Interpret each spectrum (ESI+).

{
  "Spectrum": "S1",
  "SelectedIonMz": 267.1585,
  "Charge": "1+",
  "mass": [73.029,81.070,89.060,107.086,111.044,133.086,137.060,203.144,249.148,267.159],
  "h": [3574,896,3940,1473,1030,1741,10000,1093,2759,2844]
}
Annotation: Assigned ions: 249.148 C15H21O3+, 137.060 C8H9O2+, 73.029 C3H5O2+. Composition C15H23O4+; not identified further. Confidence 1.00. Eluted at 182 s.

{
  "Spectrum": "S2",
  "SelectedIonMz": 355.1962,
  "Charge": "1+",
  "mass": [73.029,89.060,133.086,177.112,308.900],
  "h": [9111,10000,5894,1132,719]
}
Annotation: Main product ions: 89.060 C4H9O2+, 73.029 C3H5O2+. Likely formula C15H30O9 ([M+H]+, ion C15H31O9+). Likely class: Carboxylic acids and derivatives. Confidence 0.97. Eluted at 187 s.
Structure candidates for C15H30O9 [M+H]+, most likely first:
- O=COCCOCCOCCOCCOCCOCCOCCO (in silico), p=22%
- other, p=78%

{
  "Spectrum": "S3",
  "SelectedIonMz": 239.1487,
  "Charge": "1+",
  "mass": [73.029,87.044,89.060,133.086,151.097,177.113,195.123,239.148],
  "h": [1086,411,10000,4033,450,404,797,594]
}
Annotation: Assigned ions: 133.086 C6H13O3+, 89.060 C4H9O2+, 73.029 C3H5O2+. Composition C10H23O6+; not identified further. Likely class: Organooxygen compounds. Possibly formed in the source. Confidence 1.00. Eluted at 188 s.

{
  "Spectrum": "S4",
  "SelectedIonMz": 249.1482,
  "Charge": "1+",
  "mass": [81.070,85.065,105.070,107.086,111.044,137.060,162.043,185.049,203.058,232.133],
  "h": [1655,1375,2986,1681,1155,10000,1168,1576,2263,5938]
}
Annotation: Fragments: 137.060 C8H9O2+, 107.086 C8H11+, 105.070 C8H9+, 81.070 C6H9+. Likely formula C15H20O3 ([M+H]+, ion C15H21O3+). Confidence 0.96. Eluted at 183 s.
Structure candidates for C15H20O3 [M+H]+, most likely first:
- Atractylenolide III, C=C1CCCC2(C)CC3(O)OC(=O)C(C)=C3CC12, p=12%
- other, p=88%

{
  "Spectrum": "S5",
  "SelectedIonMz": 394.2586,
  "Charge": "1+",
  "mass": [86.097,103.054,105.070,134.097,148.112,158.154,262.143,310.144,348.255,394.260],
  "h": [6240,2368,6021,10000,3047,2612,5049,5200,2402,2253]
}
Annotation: Main product ions: 134.097 C9H12N+, 86.097 C5H12N+. Composition C22H36NO5+; not identified further. Confidence 0.95. Eluted at 186 s.

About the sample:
Source given for the study: environmental samples
MS platform: Q Exactive
Study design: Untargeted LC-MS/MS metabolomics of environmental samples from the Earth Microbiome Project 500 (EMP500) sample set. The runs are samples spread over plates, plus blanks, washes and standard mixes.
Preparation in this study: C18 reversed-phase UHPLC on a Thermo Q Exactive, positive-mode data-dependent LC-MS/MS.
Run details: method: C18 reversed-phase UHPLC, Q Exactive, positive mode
Project: EMP 500 Metabolomics
